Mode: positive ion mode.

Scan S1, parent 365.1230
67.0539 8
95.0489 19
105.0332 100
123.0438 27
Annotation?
Ion formula C18H21O8+; adduct and structure open. Class: Benzene and substituted derivatives. Confidence 0.99. RT 7.8 min.
Annotated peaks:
123.0438 C7H7O2+
105.0332 C7H5O+
95.0489 C6H7O+
67.0539 C5H7+

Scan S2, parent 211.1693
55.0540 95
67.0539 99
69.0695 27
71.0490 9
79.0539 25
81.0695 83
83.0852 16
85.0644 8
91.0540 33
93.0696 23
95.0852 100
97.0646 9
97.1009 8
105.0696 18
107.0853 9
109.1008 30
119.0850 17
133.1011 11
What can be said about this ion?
Ion formula C13H23O2+; adduct and structure open. Confidence 1.00. RT 8.4 min.
Annotated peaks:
133.1011 C10H13+ loss of C3H10O2
109.1008 C8H13+
107.0853 C8H11+
105.0696 C8H9+
97.1009 C7H13+
97.0646 C6H9O+
95.0852 C7H11+
93.0696 C7H9+
91.0540 C7H7+
85.0644 C5H9O+
83.0852 C6H11+
81.0695 C6H9+
79.0539 C6H7+
71.0490 C4H7O+
69.0695 C5H9+
67.0539 C5H7+
55.0540 C4H7+

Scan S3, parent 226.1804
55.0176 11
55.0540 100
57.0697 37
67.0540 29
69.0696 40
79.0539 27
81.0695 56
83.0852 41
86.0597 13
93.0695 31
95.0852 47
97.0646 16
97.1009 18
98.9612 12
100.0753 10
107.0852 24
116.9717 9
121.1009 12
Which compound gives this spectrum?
Ion formula C13H24NO2+; adduct and structure open. Confidence 1.00. RT 7.5 min.
Annotated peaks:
121.1009 C9H13+
107.0852 C8H11+
100.0753 C5H10NO+
97.1009 C7H13+
97.0646 C6H9O+
95.0852 C7H11+
93.0695 C7H9+
86.0597 C4H8NO+
83.0852 C6H11+
81.0695 C6H9+
79.0539 C6H7+
69.0696 C5H9+
67.0540 C5H7+
57.0697 C4H9+
55.0540 C4H7+
55.0176 C3H3O+

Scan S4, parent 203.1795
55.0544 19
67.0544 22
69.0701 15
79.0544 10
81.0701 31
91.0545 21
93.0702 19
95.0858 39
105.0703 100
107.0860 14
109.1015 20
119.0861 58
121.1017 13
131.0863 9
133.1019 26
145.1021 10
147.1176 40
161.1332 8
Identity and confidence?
Ion formula C15H23+; adduct and structure open. Confidence 1.00. RT 8.1 min.
Annotated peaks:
133.1019 C10H13+ loss of C5H10
121.1017 C9H13+ loss of C6H10
119.0861 C9H11+ loss of C6H12
109.1015 C8H13+ loss of C7H10
107.0860 C8H11+ loss of C7H12
105.0703 C8H9+ loss of C7H14
95.0858 C7H11+
93.0702 C7H9+
91.0545 C7H7+
81.0701 C6H9+
79.0544 C6H7+
69.0701 C5H9+
67.0544 C5H7+
55.0544 C4H7+

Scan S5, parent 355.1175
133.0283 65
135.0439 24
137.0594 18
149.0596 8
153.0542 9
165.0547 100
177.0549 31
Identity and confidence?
Likely formula C20H18O6 ([M+H]+, ion C20H19O6+). Confidence 0.71. RT 7.5 min.
Annotated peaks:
177.0549 C10H9O3+
165.0547 C9H9O3+
153.0542 C8H9O3+
149.0596 C9H9O2+
137.0594 C8H9O2+
135.0439 C8H7O2+
133.0283 C8H5O2+

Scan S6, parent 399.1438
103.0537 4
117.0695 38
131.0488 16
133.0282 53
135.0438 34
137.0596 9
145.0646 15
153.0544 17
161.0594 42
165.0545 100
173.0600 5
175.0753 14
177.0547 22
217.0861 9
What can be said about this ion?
Ion formula C22H23O7+; adduct and structure open. Confidence 0.99. RT 8.0 min.
Annotated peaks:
217.0861 C13H13O3+
177.0547 C10H9O3+
175.0753 C11H11O2+
173.0600 C11H9O2+
165.0545 C9H9O3+
161.0594 C10H9O2+
153.0544 C8H9O3+
145.0646 C10H9O+
137.0596 C8H9O2+
135.0438 C8H7O2+
133.0282 C8H5O2+
131.0488 C9H7O+
117.0695 C9H9+
103.0537 C8H7+

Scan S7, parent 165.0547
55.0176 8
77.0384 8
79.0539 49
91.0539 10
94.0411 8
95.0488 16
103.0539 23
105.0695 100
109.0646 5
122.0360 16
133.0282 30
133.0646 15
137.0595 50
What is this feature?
Ion formula C9H9O3+; adduct and structure open. Confidence 1.00. RT 7.0 min.
Annotated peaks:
137.0595 C8H9O2+ loss of CO
133.0282 C8H5O2+ loss of CH4O
122.0360 C7H6O2+•
109.0646 C7H9O+ loss of C2O2
103.0539 C8H7+ loss of CH2O3
95.0488 C6H7O+ loss of C3H2O2
91.0539 C7H7+ loss of C2H2O3
79.0539 C6H7+ loss of C3H2O3
77.0384 C6H5+ loss of C3H4O3
55.0176 C3H3O+

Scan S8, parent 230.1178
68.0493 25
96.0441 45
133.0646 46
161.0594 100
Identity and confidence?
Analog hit: Piperlotine A | COc1ccc(C=CC(=O)N2CCCC2)cc1 | [M+H]+ | delta -2.0157 | -H2. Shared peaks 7, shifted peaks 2. So [M+H]+ of C14H15NO2. Suggests two fewer hydrogens (one more ring or double bond). The formula is firmer than the structure. RT 8.0 min.
Annotated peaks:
161.0594 C10H9O2+ loss of C4H7N
133.0646 C9H9O+ loss of C5H7NO
96.0441 C5H6NO+
68.0493 C4H6N+

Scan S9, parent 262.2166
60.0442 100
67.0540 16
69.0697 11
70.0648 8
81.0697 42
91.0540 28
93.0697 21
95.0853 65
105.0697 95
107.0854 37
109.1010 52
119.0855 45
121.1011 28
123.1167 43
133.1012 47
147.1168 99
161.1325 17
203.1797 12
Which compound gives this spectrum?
Ion formula C17H28NO+; adduct and structure open. Confidence 0.99. RT 7.4 min.
Annotated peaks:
203.1797 C15H23+ loss of C2H5NO
161.1325 C12H17+
147.1168 C11H15+
133.1012 C10H13+
123.1167 C9H15+
121.1011 C9H13+
119.0855 C9H11+
109.1010 C8H13+
107.0854 C8H11+
105.0697 C8H9+
95.0853 C7H11+
93.0697 C7H9+
91.0540 C7H7+
81.0697 C6H9+
70.0648 C4H8N+
69.0697 C5H9+
67.0540 C5H7+
60.0442 C2H6NO+

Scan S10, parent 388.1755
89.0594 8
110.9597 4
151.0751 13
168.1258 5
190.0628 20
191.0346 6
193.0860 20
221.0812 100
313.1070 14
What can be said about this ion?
Ion formula C21H26NO6+; adduct and structure open. Class: Cinnamic acids and derivatives. Confidence 1.00. RT 7.4 min.
Annotated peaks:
313.1070 C18H17O5+ loss of C3H9NO
221.0812 C12H13O4+
193.0860 C11H13O3+
190.0628 C11H10O3+•
151.0751 C9H11O2+

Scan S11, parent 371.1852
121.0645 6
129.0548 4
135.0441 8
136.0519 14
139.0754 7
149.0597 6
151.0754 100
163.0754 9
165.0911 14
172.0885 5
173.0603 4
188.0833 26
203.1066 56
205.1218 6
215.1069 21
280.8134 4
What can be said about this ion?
Ion formula C22H27O5+; adduct and structure open. Confidence 1.00. RT 8.0 min.
Annotated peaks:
215.1069 C14H15O2+
205.1218 C13H17O2+
203.1066 C13H15O2+
188.0833 C12H12O2+•
173.0603 C11H9O2+
165.0911 C10H13O2+
163.0754 C10H11O2+
151.0754 C9H11O2+
149.0597 C9H9O2+
139.0754 C8H11O2+
136.0519 C8H8O2+•
135.0441 C8H7O2+
129.0548 C6H9O3+
121.0645 C8H9O+

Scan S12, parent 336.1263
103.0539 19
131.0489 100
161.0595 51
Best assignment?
Ion formula C17H22NO4S+; adduct and structure open. Class: Benzodioxoles. Confidence 0.94. RT 7.4 min.
Annotated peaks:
161.0595 C10H9O2+
131.0489 C9H7O+
103.0539 C8H7+

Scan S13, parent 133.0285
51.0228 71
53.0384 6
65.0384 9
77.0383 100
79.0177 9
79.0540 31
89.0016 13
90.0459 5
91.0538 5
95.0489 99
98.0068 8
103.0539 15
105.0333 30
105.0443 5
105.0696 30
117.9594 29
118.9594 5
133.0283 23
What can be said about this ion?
Ion formula C8H5O2+; adduct and structure open. Confidence 0.96. RT 6.9 min.
Candidates, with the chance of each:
bicyclo[4.2.0]octa-1(6),3,7-triene-2,5-dione, O=c1ccc(=O)c2ccc1=2 as [M+H]+ 0.15
pentalene-1,6-dione, O=c1ccc2ccc(=O)c1=2 as [M+H]+ 0.13
2-carboxybenzaldehyde, O=Cc1ccccc1C(=O)O as [M+H-H2O]+ 0.04
pentalene-1,4-dione, O=c1ccc2c(=O)ccc1=2 as [M+H]+ 0.03
something else 0.65
Annotated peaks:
133.0283 C8H5O2+ (precursor)
105.0333 C7H5O+ loss of CO
79.0177 C5H3O+ loss of C3H2O
77.0383 C6H5+ loss of C2O2
51.0228 C4H3+ loss of C4H2O2

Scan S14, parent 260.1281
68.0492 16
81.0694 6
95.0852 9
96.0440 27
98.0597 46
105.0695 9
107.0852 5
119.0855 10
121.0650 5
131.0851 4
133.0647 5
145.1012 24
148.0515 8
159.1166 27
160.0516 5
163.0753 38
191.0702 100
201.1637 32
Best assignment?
Likely formula C15H17NO3 ([M+H]+, ion C15H18NO3+). Class: Cinnamic acids and derivatives. Confidence 0.91. RT 7.3 min.
Candidates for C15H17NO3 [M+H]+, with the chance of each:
COc1ccc(C=CC(=O)N2CC=CC2)cc1OC (in silico) 0.12
something else 0.88
Annotated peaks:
191.0702 C11H11O3+ loss of C4H7N
163.0753 C10H11O2+ loss of C5H7NO
159.1166 C12H15+
145.1012 C11H13+
133.0647 C9H9O+
131.0851 C10H11+
121.0650 C8H9O+
119.0855 C9H11+
107.0852 C8H11+
105.0695 C8H9+
98.0597 C5H8NO+
96.0440 C5H6NO+
95.0852 C7H11+
81.0694 C6H9+
68.0492 C4H6N+

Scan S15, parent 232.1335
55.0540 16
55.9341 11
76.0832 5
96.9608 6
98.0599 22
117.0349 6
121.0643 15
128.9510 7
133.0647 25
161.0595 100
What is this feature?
Likely formula C14H17NO2 ([M+H]+, ion C14H18NO2+). Class: Cinnamic acids and derivatives. Confidence 0.96. RT 7.8 min.
Candidates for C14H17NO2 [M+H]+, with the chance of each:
Piperlotine A, COc1ccc(C=CC(=O)N2CCCC2)cc1 0.30
Pyrrolidine, 1-(m-methoxycinnamoyl)-, COc1cccc(C=CC(=O)N2CCCC2)c1 0.29
something else 0.41
Annotated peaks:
161.0595 C10H9O2+ loss of C4H9N
133.0647 C9H9O+ loss of C5H9NO
121.0643 C8H9O+
98.0599 C5H8NO+
55.0540 C4H7+

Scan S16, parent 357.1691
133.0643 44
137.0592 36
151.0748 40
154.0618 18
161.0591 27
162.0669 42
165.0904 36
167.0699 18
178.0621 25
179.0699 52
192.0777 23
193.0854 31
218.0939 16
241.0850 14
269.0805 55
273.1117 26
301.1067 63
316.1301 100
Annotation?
Ion formula C21H25O5+; adduct and structure open. Confidence 1.00. RT 6.9 min.
Annotated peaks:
316.1301 C18H20O5+•
301.1067 C17H17O5+ loss of C4H8
273.1117 C16H17O4+ loss of C5H8O
269.0805 C16H13O4+ loss of C5H12O
241.0850 C15H13O3+
218.0939 C13H14O3+•
193.0854 C11H13O3+
192.0777 C11H12O3+•
179.0699 C10H11O3+
178.0621 C10H10O3+•
167.0699 C9H11O3+
165.0904 C10H13O2+
162.0669 C10H10O2+•
161.0591 C10H9O2+
154.0618 C8H10O3+•
151.0748 C9H11O2+
137.0592 C8H9O2+
133.0643 C9H9O+

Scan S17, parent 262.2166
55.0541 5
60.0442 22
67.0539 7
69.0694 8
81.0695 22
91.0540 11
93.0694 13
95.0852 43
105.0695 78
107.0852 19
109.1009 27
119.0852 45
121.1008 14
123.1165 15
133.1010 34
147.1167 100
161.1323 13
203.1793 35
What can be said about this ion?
Ion formula C17H28NO+; adduct and structure open. Confidence 0.99. RT 8.1 min.
Annotated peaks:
203.1793 C15H23+ loss of C2H5NO
161.1323 C12H17+
147.1167 C11H15+
133.1010 C10H13+
123.1165 C9H15+
121.1008 C9H13+
119.0852 C9H11+
109.1009 C8H13+
107.0852 C8H11+
105.0695 C8H9+
95.0852 C7H11+
93.0694 C7H9+
91.0540 C7H7+
81.0695 C6H9+
69.0694 C5H9+
67.0539 C5H7+
60.0442 C2H6NO+
55.0541 C4H7+

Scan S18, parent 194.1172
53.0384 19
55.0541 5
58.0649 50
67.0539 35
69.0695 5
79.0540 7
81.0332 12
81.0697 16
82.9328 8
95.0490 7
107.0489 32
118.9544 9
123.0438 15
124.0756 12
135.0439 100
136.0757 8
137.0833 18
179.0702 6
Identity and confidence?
Ion formula C11H16NO2+; adduct and structure open. Confidence 0.96. RT 8.2 min.
Annotated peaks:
137.0833 C8H11NO+•
136.0757 C8H10NO+ loss of C3H6O
135.0439 C8H7O2+ loss of C3H9N
124.0756 C7H10NO+ loss of C4H6O
123.0438 C7H7O2+ loss of C4H9N
107.0489 C7H7O+ loss of C4H9NO
95.0490 C6H7O+ loss of C5H9NO
81.0697 C6H9+
81.0332 C5H5O+
79.0540 C6H7+
69.0695 C5H9+
67.0539 C5H7+
58.0649 C3H8N+
55.0541 C4H7+
53.0384 C4H5+

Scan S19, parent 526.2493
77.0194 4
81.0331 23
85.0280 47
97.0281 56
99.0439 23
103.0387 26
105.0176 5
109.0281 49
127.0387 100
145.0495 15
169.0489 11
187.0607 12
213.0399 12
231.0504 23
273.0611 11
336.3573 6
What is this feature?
Likely formula C22H36O13 ([M+NH4]+, ion C22H40NO13+). Confidence 0.98. RT 7.4 min.
Annotated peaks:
231.0504 C9H11O7+
213.0399 C9H9O6+
169.0489 C8H9O4+
145.0495 C6H9O4+
127.0387 C6H7O3+
109.0281 C6H5O2+
105.0176 C3H5O4+
103.0387 C4H7O3+
99.0439 C5H7O2+
97.0281 C5H5O2+
85.0280 C4H5O2+
81.0331 C5H5O+

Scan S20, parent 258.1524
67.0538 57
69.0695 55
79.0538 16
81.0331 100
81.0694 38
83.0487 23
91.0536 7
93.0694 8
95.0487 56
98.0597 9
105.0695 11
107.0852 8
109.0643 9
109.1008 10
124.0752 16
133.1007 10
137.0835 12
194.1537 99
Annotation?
Ion formula probably C13H24NO2S+. Confidence 0.78. RT 8.2 min.
Annotated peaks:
194.1537 C12H20NO+ loss of CH4OS
137.0835 C8H11NO+•
133.1007 C10H13+
124.0752 C7H10NO+
109.1008 C8H13+
109.0643 C7H9O+
107.0852 C8H11+
105.0695 C8H9+
98.0597 C5H8NO+
95.0487 C6H7O+
93.0694 C7H9+
91.0536 C7H7+
83.0487 C5H7O+
81.0694 C6H9+
81.0331 C5H5O+
79.0538 C6H7+
69.0695 C5H9+
67.0538 C5H7+

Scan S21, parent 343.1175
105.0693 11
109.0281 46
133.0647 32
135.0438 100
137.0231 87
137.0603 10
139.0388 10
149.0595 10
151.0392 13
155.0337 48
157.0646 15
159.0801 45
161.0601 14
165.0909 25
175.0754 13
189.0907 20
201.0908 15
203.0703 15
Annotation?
Ion formula C19H19O6+; adduct and structure open. Confidence 0.97. RT 7.8 min.
Annotated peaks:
203.0703 C12H11O3+
201.0908 C13H13O2+
189.0907 C12H13O2+
175.0754 C11H11O2+
165.0909 C10H13O2+
161.0601 C10H9O2+
159.0801 C11H11O+
157.0646 C11H9O+
155.0337 C7H7O4+
151.0392 C8H7O3+
149.0595 C9H9O2+
139.0388 C7H7O3+
137.0603 C8H9O2+
137.0231 C7H5O3+
135.0438 C8H7O2+
133.0647 C9H9O+
109.0281 C6H5O2+
105.0693 C8H9+

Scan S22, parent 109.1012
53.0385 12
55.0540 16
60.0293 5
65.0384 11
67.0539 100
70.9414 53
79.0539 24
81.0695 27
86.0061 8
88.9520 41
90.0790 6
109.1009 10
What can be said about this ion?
Ion formula C8H13+; adduct and structure open. Confidence 1.00. RT 8.4 min.
Annotated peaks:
109.1009 C8H13+ (precursor)
81.0695 C6H9+ loss of C2H4
79.0539 C6H7+ loss of C2H6
67.0539 C5H7+ loss of C3H6
65.0384 C5H5+ loss of C3H8
55.0540 C4H7+ loss of C4H6
53.0385 C4H5+ loss of C4H8

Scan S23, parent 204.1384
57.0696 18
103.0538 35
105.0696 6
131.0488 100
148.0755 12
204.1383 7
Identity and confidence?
Likely formula C13H17NO ([M+H]+, ion C13H18NO+). Class: Cinnamic acids and derivatives. Confidence 0.99. RT 8.3 min.
Candidates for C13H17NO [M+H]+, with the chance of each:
CC(C)CNC(=O)C=Cc1ccccc1 0.35
N-butyl-3-phenylprop-2-enamide, CCCCNC(=O)C=Cc1ccccc1 0.08
something else 0.57
Annotated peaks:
204.1383 C13H18NO+ (precursor)
148.0755 C9H10NO+ loss of C4H8
131.0488 C9H7O+ loss of C4H11N
105.0696 C8H9+ loss of C5H9NO
103.0538 C8H7+
57.0696 C4H9+

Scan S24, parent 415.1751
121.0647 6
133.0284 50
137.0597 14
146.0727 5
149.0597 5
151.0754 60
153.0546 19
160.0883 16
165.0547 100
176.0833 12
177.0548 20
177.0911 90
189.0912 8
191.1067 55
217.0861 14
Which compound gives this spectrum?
Ion formula C23H27O7+; adduct and structure open. Confidence 0.97. RT 7.4 min.
Annotated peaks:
217.0861 C13H13O3+
191.1067 C12H15O2+
189.0912 C12H13O2+
177.0911 C11H13O2+
177.0548 C10H9O3+
176.0833 C11H12O2+•
165.0547 C9H9O3+
160.0883 C11H12O+•
153.0546 C8H9O3+
151.0754 C9H11O2+
149.0597 C9H9O2+
137.0597 C8H9O2+
133.0284 C8H5O2+
121.0647 C8H9O+

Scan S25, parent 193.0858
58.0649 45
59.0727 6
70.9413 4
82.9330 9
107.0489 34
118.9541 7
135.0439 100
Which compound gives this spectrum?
Ion formula C11H13O3+; adduct and structure open. Confidence 1.00. RT 7.7 min.
Candidates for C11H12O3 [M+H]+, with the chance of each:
Piperonyl acetone, CC(=O)CCc1ccc2c(c1)OCO2 0.19
something else 0.81
Annotated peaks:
135.0439 C8H7O2+ loss of C3H6O
107.0489 C7H7O+ loss of C4H6O2

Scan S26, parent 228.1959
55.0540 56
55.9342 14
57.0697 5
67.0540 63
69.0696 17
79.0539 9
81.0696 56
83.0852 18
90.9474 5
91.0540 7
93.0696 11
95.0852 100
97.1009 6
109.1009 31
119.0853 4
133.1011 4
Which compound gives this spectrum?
Ion formula C13H26NO2+; adduct and structure open. Confidence 1.00. RT 8.4 min.
Annotated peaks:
133.1011 C10H13+ loss of C3H13NO2
119.0853 C9H11+
109.1009 C8H13+
97.1009 C7H13+
95.0852 C7H11+
93.0696 C7H9+
91.0540 C7H7+
83.0852 C6H11+
81.0696 C6H9+
79.0539 C6H7+
69.0696 C5H9+
67.0540 C5H7+
57.0697 C4H9+
55.0540 C4H7+

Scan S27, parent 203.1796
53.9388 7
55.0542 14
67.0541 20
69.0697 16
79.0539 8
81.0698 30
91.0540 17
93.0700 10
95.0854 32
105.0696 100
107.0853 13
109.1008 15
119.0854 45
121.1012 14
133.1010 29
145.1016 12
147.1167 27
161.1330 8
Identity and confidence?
Ion formula C15H23+; adduct and structure open. Confidence 1.00. RT 7.1 min.
Annotated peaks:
161.1330 C12H17+ loss of C3H6
147.1167 C11H15+ loss of C4H8
145.1016 C11H13+ loss of C4H10
133.1010 C10H13+ loss of C5H10
121.1012 C9H13+ loss of C6H10
119.0854 C9H11+ loss of C6H12
109.1008 C8H13+ loss of C7H10
107.0853 C8H11+ loss of C7H12
105.0696 C8H9+ loss of C7H14
95.0854 C7H11+
93.0700 C7H9+
91.0540 C7H7+
81.0698 C6H9+
79.0539 C6H7+
69.0697 C5H9+
67.0541 C5H7+
55.0542 C4H7+

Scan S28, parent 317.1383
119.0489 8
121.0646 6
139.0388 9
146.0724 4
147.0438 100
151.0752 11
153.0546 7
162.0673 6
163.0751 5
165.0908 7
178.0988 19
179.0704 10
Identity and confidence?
Ion formula C18H21O5+; adduct and structure open. Confidence 1.00. RT 7.8 min.
Annotated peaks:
179.0704 C10H11O3+
178.0988 C11H14O2+•
165.0908 C10H13O2+
163.0751 C10H11O2+
153.0546 C8H9O3+
151.0752 C9H11O2+
147.0438 C9H7O2+
139.0388 C7H7O3+
121.0646 C8H9O+
119.0489 C8H7O+

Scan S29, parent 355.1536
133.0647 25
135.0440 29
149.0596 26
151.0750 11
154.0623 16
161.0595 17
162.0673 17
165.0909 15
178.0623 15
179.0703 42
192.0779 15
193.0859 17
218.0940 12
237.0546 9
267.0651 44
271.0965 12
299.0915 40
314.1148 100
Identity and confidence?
Likely formula C21H22O5 ([M+H]+, ion C21H23O5+). Confidence 0.76. RT 8.0 min.
Annotated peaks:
314.1148 C18H18O5+•
299.0915 C17H15O5+ loss of C4H8
271.0965 C16H15O4+ loss of C5H8O
267.0651 C16H11O4+ loss of C5H12O
237.0546 C15H9O3+
218.0940 C13H14O3+•
193.0859 C11H13O3+
192.0779 C11H12O3+•
179.0703 C10H11O3+
178.0623 C10H10O3+•
165.0909 C10H13O2+
162.0673 C10H10O2+•
161.0595 C10H9O2+
154.0623 C8H10O3+•
151.0750 C9H11O2+
149.0596 C9H9O2+
135.0440 C8H7O2+
133.0647 C9H9O+

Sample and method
Organism: Piper
MS platform: Orbitrap ID-X
Preparation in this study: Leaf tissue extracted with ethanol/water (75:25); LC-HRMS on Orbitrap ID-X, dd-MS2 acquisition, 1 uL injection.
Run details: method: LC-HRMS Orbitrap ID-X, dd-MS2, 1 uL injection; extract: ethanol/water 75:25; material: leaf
Project: Piper Plants LC-HRMS Screening
